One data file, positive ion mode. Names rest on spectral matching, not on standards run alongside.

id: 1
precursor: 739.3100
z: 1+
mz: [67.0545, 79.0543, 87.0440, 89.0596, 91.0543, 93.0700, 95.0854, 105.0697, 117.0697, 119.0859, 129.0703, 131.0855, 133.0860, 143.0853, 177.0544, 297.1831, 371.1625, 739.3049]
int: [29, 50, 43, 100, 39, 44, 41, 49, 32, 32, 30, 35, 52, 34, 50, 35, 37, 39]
label: ["C5H7+", "C6H7+", "C4H7O2+", "C4H9O2+", "C7H7+", "C7H9+", "C7H11+", "C8H9+", "C9H9+", "C9H11+", "C10H9+", "C10H11+", null, "C11H11+", "C10H9O3+", "C13H30O5P+", "C18H28O6P+", "C24H56N2O21P+ precursor"]
The ion is best explained as C24H56N2O21P+. It comes off at 5.9 min.

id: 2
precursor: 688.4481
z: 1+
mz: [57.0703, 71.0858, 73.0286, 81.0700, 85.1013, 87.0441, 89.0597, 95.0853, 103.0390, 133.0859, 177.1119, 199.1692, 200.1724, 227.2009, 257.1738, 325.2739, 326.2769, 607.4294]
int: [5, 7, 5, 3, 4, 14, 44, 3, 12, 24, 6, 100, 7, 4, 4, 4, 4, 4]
label: ["C4H9+", "C5H11+", "C3H5O2+", null, null, "C4H7O2+", "C4H9O2+", null, "C4H7O3+", null, "C8H17O4+", "C12H23O2+", null, null, null, null, null, null]
C32H66NO14+; most likely C32H62O14 as [M+NH4]+. No structure assigned. Likely class: Carboxylic acids and derivatives. Confidence 0.96. It comes off at 6.0 min.
Structure candidates for C32H62O14 [M+NH4]+, most likely first: 0.50 CCCCCCCCCC(=O)OCCOCCOCCOCCOCCOCCOCCOCCOCCOCCOCC(=O)O; 0.05 CCCCCCCCCC(=O)OCCOC(=O)COCCOCCOCCOCCOCCOCCOCCOCCOCCO (in silico); 0.45 not listed

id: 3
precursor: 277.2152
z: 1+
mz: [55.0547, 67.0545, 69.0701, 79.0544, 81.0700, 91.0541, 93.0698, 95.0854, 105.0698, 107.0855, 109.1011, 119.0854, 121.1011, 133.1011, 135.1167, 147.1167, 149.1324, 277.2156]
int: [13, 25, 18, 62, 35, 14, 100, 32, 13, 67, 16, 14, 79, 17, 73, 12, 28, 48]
label: ["C4H7+", "C5H7+", "C5H9+", "C6H7+", "C6H9+", "C7H7+", "C7H9+", "C7H11+", "C8H9+", "C8H11+", "C8H13+", "C9H11+", "C9H13+", null, "C10H15+", "C11H15+", "C11H17+", "C18H29O2+ precursor"]
Lipid FA 18:3;O (C18H30O3, [M+H-H2O]+), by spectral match. The places of the oxygens and of any double bond are not determined. Compound class: fatty acid. It comes off at 5.9 min.

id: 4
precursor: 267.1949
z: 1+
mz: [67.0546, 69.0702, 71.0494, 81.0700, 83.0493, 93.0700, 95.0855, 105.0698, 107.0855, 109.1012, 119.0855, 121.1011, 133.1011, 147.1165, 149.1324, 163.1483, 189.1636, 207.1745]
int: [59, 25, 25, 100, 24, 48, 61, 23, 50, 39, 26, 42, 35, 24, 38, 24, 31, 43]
label: ["C5H7+", "C5H9+", "C4H7O+", "C6H9+", "C5H7O+", "C7H9+", "C7H11+", "C8H9+", "C8H11+", "C8H13+", "C9H11+", "C9H13+", null, "C11H15+", "C11H17+", "C12H19+", "C14H21+ (loss of C2H6O3)", "C14H23O+ (loss of C2H4O2)"]
Ion formula C16H27O3+; adduct and structure open. Confidence 0.99. It comes off at 5.8 min.

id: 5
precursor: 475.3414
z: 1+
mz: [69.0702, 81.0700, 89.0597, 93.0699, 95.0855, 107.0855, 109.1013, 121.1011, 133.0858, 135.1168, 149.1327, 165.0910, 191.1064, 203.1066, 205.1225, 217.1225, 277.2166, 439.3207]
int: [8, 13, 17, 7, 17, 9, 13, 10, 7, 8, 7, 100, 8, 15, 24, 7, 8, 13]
label: ["C5H9+", "C6H9+", null, "C7H9+", "C7H11+", "C8H11+", "C8H13+", "C9H13+", null, "C10H15+", "C11H17+", "C10H13O2+", "C12H15O2+", "C13H15O2+", "C13H17O2+", "C14H17O2+", "C18H29O2+", "C29H43O3+ (loss of 2 H2O)"]
Ion formula C29H47O5+; adduct and structure open. Likely class: Prenol lipids. Confidence 0.99. It comes off at 6.3 min.

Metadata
Organism or sample type: Homo sapiens
MS platform: Q Exactive
Study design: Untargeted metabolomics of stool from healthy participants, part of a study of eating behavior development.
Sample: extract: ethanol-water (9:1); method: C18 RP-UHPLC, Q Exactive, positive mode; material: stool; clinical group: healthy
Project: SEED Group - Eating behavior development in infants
Tags: Metabolomics
Accession: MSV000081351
